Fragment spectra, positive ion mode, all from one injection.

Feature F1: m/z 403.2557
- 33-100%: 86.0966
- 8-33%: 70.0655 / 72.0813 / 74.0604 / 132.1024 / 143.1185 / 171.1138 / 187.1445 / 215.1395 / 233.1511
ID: Ion C18H35N4O6+, likely [M+H]+ of C18H34N4O6; structure open. Class: Polypeptides. Estimated probability 0.96. RT = 1.9 min.
Peak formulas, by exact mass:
70.0655 = C4H8N+
72.0813 = C4H10N+
74.0604 = C3H8NO+
86.0966 = C5H12N+
132.1024 = C6H14NO2+
143.1185 = C7H15N2O+
171.1138 = C8H15N2O2+
187.1445 = C9H19N2O2+
215.1395 = C10H19N2O3+

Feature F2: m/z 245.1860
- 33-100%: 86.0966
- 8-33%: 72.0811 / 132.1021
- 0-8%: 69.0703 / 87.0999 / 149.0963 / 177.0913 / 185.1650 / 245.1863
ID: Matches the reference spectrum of H-Leu-Ile-OH. Formula C12H24N2O3, ion [M+H]+, structure CCC(C)C(NC(=O)C(N)CC(C)C)C(=O)O. Regioisomers cannot be ruled out by MS2. Belongs to Organic acids and derivatives / Carboxylic acids and derivatives. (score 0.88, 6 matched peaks). RT = 1.9 min.
Peak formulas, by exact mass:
69.0703 = C5H9+
72.0811 = C4H10N+
86.0966 = C5H12N+
132.1021 = C6H14NO2+
185.1650 = C10H21N2O+
245.1863 = precursor

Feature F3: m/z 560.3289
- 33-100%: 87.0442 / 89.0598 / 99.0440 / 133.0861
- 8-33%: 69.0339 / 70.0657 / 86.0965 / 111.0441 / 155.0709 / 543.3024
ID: The ion is C24H50NO13+. Estimated probability 0.99. RT = 2.0 min.
Peak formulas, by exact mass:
69.0339 = C4H5O+
87.0442 = C4H7O2+
89.0598 = C4H9O2+
99.0440 = C5H7O2+
111.0441 = C6H7O2+
133.0861 = C6H13O3+
155.0709 = C8H11O3+
543.3024 = C24H47O13+

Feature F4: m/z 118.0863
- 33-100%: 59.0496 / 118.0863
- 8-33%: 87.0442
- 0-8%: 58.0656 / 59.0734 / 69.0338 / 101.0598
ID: The ion is C5H12NO2+. Estimated probability 0.99. RT = 2.0 min.
Peak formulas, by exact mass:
59.0496 = C3H7O+
69.0338 = C4H5O+
87.0442 = C4H7O2+
101.0598 = C5H9O2+
118.0863 = precursor

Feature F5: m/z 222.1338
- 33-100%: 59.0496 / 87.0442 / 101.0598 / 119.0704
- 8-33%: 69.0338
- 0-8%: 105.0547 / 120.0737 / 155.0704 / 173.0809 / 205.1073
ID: The ion is C9H20NO5+. Estimated probability 1.00. RT = 2.0 min.
Peak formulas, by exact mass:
59.0496 = C3H7O+
69.0338 = C4H5O+
87.0442 = C4H7O2+
101.0598 = C5H9O2+
105.0547 = C4H9O3+
119.0704 = C5H11O3+

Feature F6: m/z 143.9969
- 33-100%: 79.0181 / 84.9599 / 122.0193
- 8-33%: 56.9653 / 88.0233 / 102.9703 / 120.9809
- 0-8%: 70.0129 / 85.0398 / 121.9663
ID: Unassigned. RT = 2.1 min

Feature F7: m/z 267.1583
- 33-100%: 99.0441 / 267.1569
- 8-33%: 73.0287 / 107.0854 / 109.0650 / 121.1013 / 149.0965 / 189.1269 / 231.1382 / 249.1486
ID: No confident match or formula. RT = 2.1 min

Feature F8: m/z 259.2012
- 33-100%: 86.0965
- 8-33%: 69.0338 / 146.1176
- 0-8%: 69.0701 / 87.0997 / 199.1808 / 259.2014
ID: Ion C13H27N2O3+, likely [M+H]+ of C13H26N2O3; structure open. Class: Carboxylic acids and derivatives. Estimated probability 1.00. RT = 2.2 min.
Peak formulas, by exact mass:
69.0338 = C4H5O+
86.0965 = C5H12N+
146.1176 = C7H16NO2+
259.2014 = precursor

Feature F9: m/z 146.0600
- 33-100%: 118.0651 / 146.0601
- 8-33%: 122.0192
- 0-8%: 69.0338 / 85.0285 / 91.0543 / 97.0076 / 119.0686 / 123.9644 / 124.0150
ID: The ion is C9H8NO+. Class: Indoles and derivatives. Estimated probability 1.00. RT = 2.2 min.
Peak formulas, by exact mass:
69.0338 = C4H5O+
91.0543 = C7H7+
118.0651 = C8H8N+
146.0601 = precursor

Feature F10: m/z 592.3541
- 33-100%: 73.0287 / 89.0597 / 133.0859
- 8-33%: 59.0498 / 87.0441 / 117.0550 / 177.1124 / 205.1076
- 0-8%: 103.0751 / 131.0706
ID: Ion C25H54NO14+, likely [M+NH4]+ of C25H50O14; structure open. Class: Carboxylic acids and derivatives. Estimated probability 0.97. RT = 2.3 min.
Peak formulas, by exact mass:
59.0498 = C3H7O+
73.0287 = C3H5O2+
87.0441 = C4H7O2+
89.0597 = C4H9O2+
103.0751 = C5H11O2+
117.0550 = C5H9O3+
133.0859 = C6H13O3+
177.1124 = C8H17O4+
205.1076 = C9H17O5+
Chance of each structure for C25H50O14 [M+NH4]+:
O=COCCOCCOCCOCCOCCOCCOCCOCCOCCOCCOCCOCCO (in silico), p=0.19
COC(=O)COCCOCCOCCOCCOCCOCCOCCOCCOCCOCCOCCO, p=0.05
O=C(O)CCOCCOCCOCCOCCOCCOCCOCCOCCOCCOCCOCCO, p=0.04
not listed, p=0.72

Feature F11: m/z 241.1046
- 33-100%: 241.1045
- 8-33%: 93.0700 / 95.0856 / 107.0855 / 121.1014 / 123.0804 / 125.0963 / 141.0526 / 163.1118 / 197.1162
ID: The ion is C10H18NaO5+. This ion alone may not settle the call. Estimated probability 0.96. RT = 2.3 min.
Peak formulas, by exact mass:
93.0700 = C7H9+
95.0856 = C7H11+
107.0855 = C8H11+
121.1014 = C9H13+
123.0804 = C8H11O+
125.0963 = C8H13O+
141.0526 = C5H10NaO3+
241.1045 = precursor

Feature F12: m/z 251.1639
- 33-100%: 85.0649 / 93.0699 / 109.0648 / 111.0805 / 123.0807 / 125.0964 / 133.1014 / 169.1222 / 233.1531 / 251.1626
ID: Not annotated. RT = 2.3 min

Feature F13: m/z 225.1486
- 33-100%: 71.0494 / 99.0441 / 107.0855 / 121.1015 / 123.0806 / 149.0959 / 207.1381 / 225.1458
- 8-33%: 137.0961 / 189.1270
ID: No annotation. RT = 2.4 min

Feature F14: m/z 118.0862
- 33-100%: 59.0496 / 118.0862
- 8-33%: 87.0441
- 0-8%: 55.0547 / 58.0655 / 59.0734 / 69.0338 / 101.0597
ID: The ion is C5H12NO2+. Estimated probability 0.99. RT = 2.4 min.
Peak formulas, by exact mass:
58.0655 = C3H8N+
59.0496 = C3H7O+
69.0338 = C4H5O+
87.0441 = C4H7O2+
101.0597 = C5H9O2+
118.0862 = precursor

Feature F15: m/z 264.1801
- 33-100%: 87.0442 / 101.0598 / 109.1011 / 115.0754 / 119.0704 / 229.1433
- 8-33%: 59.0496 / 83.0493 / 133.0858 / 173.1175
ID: Ion C12H26NO5+, likely [M+NH4]+ of C12H22O5; structure open. Estimated probability 0.94. RT = 2.4 min.
Peak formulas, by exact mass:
59.0496 = C3H7O+
83.0493 = C5H7O+
87.0442 = C4H7O2+
101.0598 = C5H9O2+
109.1011 = C8H13+
115.0754 = C6H11O2+
119.0704 = C5H11O3+
133.0858 = C6H13O3+
173.1175 = C9H17O3+
229.1433 = C12H21O4+

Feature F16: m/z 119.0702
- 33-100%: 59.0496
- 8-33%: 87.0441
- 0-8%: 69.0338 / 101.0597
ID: The ion is C5H11O3+. Estimated probability 1.00. RT = 2.4 min.
Peak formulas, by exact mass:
59.0496 = C3H7O+
69.0338 = C4H5O+
87.0441 = C4H7O2+
101.0597 = C5H9O2+

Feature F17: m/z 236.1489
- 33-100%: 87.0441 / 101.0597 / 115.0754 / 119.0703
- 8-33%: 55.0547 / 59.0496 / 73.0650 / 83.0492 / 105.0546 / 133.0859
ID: Ion C10H22NO5+, likely [M+NH4]+ of C10H18O5; structure open. Estimated probability 0.99. RT = 2.4 min.
Peak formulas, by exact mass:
55.0547 = C4H7+
59.0496 = C3H7O+
73.0650 = C4H9O+
83.0492 = C5H7O+
87.0441 = C4H7O2+
101.0597 = C5H9O2+
105.0546 = C4H9O3+
115.0754 = C6H11O2+
119.0703 = C5H11O3+
133.0859 = C6H13O3+
Chance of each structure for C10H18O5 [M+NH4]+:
methyl 3-(3-hydroxybutanoyloxy)pentanoate, CCC(CC(=O)OC)OC(=O)CC(C)O, p=0.09
3-(3-hydroxypentanoyloxy)pentanoic acid, CCC(O)CC(=O)OC(CC)CC(=O)O, p=0.08
3-(3-hydroxyhexanoyloxy)butanoic acid, CCCC(O)CC(=O)OC(C)CC(=O)O, p=0.03
not listed, p=0.80

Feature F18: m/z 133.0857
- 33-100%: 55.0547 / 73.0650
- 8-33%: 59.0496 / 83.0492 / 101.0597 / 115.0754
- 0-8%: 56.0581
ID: The ion is C6H13O3+. Estimated probability 1.00. RT = 2.4 min.
Peak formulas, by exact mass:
55.0547 = C4H7+
59.0496 = C3H7O+
73.0650 = C4H9O+
83.0492 = C5H7O+
101.0597 = C5H9O2+
115.0754 = C6H11O2+

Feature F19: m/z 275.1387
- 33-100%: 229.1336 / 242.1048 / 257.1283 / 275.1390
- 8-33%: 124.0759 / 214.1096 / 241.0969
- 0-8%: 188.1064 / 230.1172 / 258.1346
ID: Ion C15H19N2O3+, likely [M+H]+ of C15H18N2O3; structure open. Estimated probability 0.94. RT = 2.4 min.
Peak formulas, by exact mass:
124.0759 = C7H10NO+
188.1064 = C12H14NO+
214.1096 = C13H14N2O+•
229.1336 = C14H17N2O+
230.1172 = C14H16NO2+
241.0969 = C14H13N2O2+
242.1048 = C14H14N2O2+•
257.1283 = C15H17N2O2+
275.1390 = precursor

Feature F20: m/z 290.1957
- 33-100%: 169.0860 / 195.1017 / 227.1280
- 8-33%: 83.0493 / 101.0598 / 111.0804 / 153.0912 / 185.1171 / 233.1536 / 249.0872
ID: Ion C14H28NO5+, likely [M+NH4]+ of C14H24O5; structure open. Estimated probability 0.94. RT = 2.5 min.
Peak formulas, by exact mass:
83.0493 = C5H7O+
101.0598 = C5H9O2+
111.0804 = C7H11O+
153.0912 = C9H13O2+
185.1171 = C10H17O3+
195.1017 = C11H15O3+
227.1280 = C12H19O4+

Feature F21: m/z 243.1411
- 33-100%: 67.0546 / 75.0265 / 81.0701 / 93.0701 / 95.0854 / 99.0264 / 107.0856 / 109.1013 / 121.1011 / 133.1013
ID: The ion is C13H23O2S+. Estimated probability 0.94. RT = 2.6 min.
Peak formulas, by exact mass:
67.0546 = C5H7+
75.0265 = C3H7S+
81.0701 = C6H9+
93.0701 = C7H9+
95.0854 = C7H11+
99.0264 = C5H7S+
107.0856 = C8H11+
109.1013 = C8H13+
121.1011 = C9H13+
133.1013 = C10H13+

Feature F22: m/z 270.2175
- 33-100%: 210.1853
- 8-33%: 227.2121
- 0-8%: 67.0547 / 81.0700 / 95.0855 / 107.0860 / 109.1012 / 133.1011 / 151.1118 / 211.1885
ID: Ion C14H28N3O2+, likely [M+H]+ of C14H27N3O2; structure open. Estimated probability 0.87. RT = 2.6 min.
Peak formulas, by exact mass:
67.0547 = C5H7+
81.0700 = C6H9+
95.0855 = C7H11+
109.1012 = C8H13+
133.1011 = C10H13+
151.1118 = C10H15O+
210.1853 = C13H24NO+
227.2121 = C13H27N2O+

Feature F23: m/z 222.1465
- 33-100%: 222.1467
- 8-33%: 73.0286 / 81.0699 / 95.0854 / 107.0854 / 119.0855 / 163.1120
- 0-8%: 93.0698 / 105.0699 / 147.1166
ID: The ion is C11H21NNaO2+. This ion alone may not settle the call. Estimated probability 0.93. RT = 2.7 min.
Peak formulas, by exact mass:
73.0286 = C3H5O2+
81.0699 = C6H9+
93.0698 = C7H9+
95.0854 = C7H11+
105.0699 = C8H9+
107.0854 = C8H11+
119.0855 = C9H11+
147.1166 = C11H15+
163.1120 = C11H15O+
222.1467 = precursor

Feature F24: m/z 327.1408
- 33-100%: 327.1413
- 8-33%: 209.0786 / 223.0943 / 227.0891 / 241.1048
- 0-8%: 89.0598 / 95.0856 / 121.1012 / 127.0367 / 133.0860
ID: Ion C14H24NaO7+, likely [M+Na]+ of C14H24O7; structure open. Estimated probability 0.96. RT = 2.8 min.
Peak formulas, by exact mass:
89.0598 = C4H9O2+
95.0856 = C7H11+
121.1012 = C9H13+
127.0367 = C4H8NaO3+
133.0860 = C6H13O3+
209.0786 = C9H14NaO4+
223.0943 = C10H16NaO4+
227.0891 = C9H16NaO5+
241.1048 = C10H18NaO5+
327.1413 = precursor

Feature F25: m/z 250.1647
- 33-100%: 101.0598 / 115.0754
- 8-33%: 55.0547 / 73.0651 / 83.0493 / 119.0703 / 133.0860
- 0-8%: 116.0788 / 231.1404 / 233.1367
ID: The ion is C11H24NO5+. Estimated probability 1.00. RT = 2.8 min.
Peak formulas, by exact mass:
55.0547 = C4H7+
73.0651 = C4H9O+
83.0493 = C5H7O+
101.0598 = C5H9O2+
115.0754 = C6H11O2+
119.0703 = C5H11O3+
133.0860 = C6H13O3+

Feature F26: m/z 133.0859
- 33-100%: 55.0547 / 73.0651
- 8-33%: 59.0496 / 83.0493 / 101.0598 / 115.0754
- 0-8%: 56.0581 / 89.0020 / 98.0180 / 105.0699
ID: The ion is C6H13O3+. Estimated probability 1.00. Co-elutes with F25, which gives this ion as a fragment: possibly formed in the source. RT = 2.8 min.
Peak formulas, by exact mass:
55.0547 = C4H7+
59.0496 = C3H7O+
73.0651 = C4H9O+
83.0493 = C5H7O+
101.0598 = C5H9O2+
115.0754 = C6H11O2+

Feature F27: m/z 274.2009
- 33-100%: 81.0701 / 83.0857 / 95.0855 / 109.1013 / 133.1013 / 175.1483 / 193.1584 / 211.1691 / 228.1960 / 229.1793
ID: The ion is C14H28NO4+. Estimated probability 1.00. RT = 2.8 min.
Peak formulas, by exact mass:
81.0701 = C6H9+
83.0857 = C6H11+
95.0855 = C7H11+
109.1013 = C8H13+
133.1013 = C10H13+
175.1483 = C13H19+
193.1584 = C13H21O+
211.1691 = C13H23O2+
228.1960 = C13H26NO2+
229.1793 = C13H25O3+

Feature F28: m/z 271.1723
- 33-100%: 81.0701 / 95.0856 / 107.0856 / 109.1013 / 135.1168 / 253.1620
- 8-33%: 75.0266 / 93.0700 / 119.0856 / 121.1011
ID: The ion is C15H27O2S+. Estimated probability 0.93. RT = 2.8 min.
Peak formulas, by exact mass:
75.0266 = C3H7S+
81.0701 = C6H9+
93.0700 = C7H9+
95.0856 = C7H11+
107.0856 = C8H11+
109.1013 = C8H13+
119.0856 = C9H11+
121.1011 = C9H13+
135.1168 = C10H15+
253.1620 = C15H25OS+

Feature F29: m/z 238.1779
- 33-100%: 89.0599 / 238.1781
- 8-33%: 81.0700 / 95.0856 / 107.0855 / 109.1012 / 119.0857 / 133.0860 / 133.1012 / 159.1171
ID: The ion is C12H25NNaO2+. This ion alone may not settle the call. Estimated probability 0.98. RT = 2.8 min.
Peak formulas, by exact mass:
81.0700 = C6H9+
95.0856 = C7H11+
107.0855 = C8H11+
109.1012 = C8H13+
119.0857 = C9H11+
133.1012 = C10H13+
238.1781 = precursor

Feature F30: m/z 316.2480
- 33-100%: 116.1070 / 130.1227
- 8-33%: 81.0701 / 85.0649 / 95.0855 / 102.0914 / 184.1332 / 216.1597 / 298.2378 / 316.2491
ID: Tentative composition C17H34NO4+. Estimated probability 0.89. RT = 2.9 min.
Peak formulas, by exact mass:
81.0701 = C6H9+
85.0649 = C5H9O+
95.0855 = C7H11+
102.0914 = C5H12NO+
116.1070 = C6H14NO+
130.1227 = C7H16NO+
184.1332 = C10H18NO2+
216.1597 = C11H22NO3+
298.2378 = C17H32NO3+
316.2491 = precursor

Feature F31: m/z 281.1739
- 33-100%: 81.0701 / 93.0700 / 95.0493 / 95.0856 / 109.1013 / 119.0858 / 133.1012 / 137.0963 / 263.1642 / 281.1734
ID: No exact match. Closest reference: Jasmonic acid, CCC=CCC1C(=O)CCC1CC(=O)O ([M+H]+ 211.1329), shifted by +70.0419 (+C4H6O). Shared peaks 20, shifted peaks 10. So [M+H]+ of C16H24O4. The scaffold is a hypothesis. RT = 2.9 min.
Peak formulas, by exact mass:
81.0701 = C6H9+
93.0700 = C7H9+
95.0493 = C6H7O+
95.0856 = C7H11+
109.1013 = C8H13+
119.0858 = C9H11+
133.1012 = C10H13+
137.0963 = C9H13O+
281.1734 = precursor

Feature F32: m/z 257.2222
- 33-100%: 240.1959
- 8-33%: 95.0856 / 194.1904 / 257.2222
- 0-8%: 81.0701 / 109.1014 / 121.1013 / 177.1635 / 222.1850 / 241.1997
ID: Ion C14H29N2O2+, likely [M+H]+ of C14H28N2O2; structure open. Class: Fatty Acyls. Estimated probability 0.79. RT = 2.9 min.
Peak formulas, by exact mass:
81.0701 = C6H9+
95.0856 = C7H11+
109.1014 = C8H13+
121.1013 = C9H13+
177.1635 = C13H21+
194.1904 = C13H24N+
222.1850 = C14H24NO+
240.1959 = C14H26NO2+
257.2222 = precursor
Chance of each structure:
tetradecanediamide, NC(=O)CCCCCCCCCCCCC(N)=O as [M+H]+, p=0.44
13-cyanotridecanoic acid, N#CCCCCCCCCCCCCC(=O)O as [M+NH4]+, p=0.07
not listed, p=0.49

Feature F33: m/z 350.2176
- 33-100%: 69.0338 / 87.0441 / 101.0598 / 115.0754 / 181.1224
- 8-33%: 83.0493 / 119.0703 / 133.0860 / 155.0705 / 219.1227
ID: Ion C16H32NO7+, likely [M+NH4]+ of C16H28O7; structure open. Estimated probability 0.96. RT = 2.9 min.
Peak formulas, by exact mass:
69.0338 = C4H5O+
83.0493 = C5H7O+
87.0441 = C4H7O2+
101.0598 = C5H9O2+
115.0754 = C6H11O2+
119.0703 = C5H11O3+
133.0860 = C6H13O3+
155.0705 = C8H11O3+
181.1224 = C11H17O2+
219.1227 = C10H19O5+

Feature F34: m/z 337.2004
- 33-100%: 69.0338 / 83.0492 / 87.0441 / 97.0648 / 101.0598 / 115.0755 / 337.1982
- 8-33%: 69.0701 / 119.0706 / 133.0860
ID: Unknown. RT = 2.9 min

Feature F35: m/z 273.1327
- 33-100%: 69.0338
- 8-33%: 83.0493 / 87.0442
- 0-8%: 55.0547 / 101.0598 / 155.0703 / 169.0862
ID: Ion C13H21O6+, likely [M+H]+ of C13H20O6; structure open. Estimated probability 0.76. RT = 2.9 min.
Peak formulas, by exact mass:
55.0547 = C4H7+
69.0338 = C4H5O+
83.0493 = C5H7O+
87.0442 = C4H7O2+
101.0598 = C5H9O2+
155.0703 = C8H11O3+
Chance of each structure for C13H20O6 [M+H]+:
CC1CCC(=O)OC(C)CC(=O)OC(C)CC(=O)O1 (in silico), p=0.15
CC1CC(=O)OC(CCCC2OC(=O)CC(C)O2)O1, p=0.11
CCC1CC(=O)OC(C)CC(=O)OC(C)CC(=O)O1, p=0.05
C=C(C)C(=O)OCC(CO)(CO)COC(=O)C(=C)C, p=0.04
not listed, p=0.65

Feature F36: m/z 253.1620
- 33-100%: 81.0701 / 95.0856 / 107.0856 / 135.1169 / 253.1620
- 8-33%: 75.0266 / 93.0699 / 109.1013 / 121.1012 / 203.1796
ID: Tentative composition C15H25OS+. Estimated probability 0.89. RT = 3.0 min.
Peak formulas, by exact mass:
75.0266 = C3H7S+
81.0701 = C6H9+
93.0699 = C7H9+
95.0856 = C7H11+
107.0856 = C8H11+
109.1013 = C8H13+
121.1012 = C9H13+
135.1169 = C10H15+
203.1796 = C15H23+
253.1620 = precursor

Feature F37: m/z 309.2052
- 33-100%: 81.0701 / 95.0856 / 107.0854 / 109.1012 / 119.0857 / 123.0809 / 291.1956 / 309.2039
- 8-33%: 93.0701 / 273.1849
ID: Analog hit: FA 18:2;O3 | [M+H-2H2O]+ | delta +15.9949 | +O. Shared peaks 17, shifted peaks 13. That gives C18H29O4+. The link is tentative. RT = 3.0 min.
Peak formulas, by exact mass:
81.0701 = C6H9+
93.0701 = C7H9+
95.0856 = C7H11+
107.0854 = C8H11+
109.1012 = C8H13+
119.0857 = C9H11+
123.0809 = C8H11O+
273.1849 = C18H25O2+
291.1956 = C18H27O3+
309.2039 = precursor

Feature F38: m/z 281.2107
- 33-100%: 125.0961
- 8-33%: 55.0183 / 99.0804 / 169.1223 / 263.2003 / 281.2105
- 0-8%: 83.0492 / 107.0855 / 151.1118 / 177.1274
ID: The ion is C17H29O3+. Estimated probability 0.99. RT = 3.0 min.
Peak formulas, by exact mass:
55.0183 = C3H3O+
83.0492 = C5H7O+
99.0804 = C6H11O+
107.0855 = C8H11+
125.0961 = C8H13O+
151.1118 = C10H15O+
169.1223 = C10H17O2+
177.1274 = C12H17O+
263.2003 = C17H27O2+
281.2105 = precursor

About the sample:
Source given for the study: environmental samples
Mass spectrometer: Q Exactive
Preparation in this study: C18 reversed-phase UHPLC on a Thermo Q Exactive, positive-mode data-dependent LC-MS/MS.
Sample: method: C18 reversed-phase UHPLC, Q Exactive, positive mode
Dataset: EMP 500 Metabolomics
MassIVE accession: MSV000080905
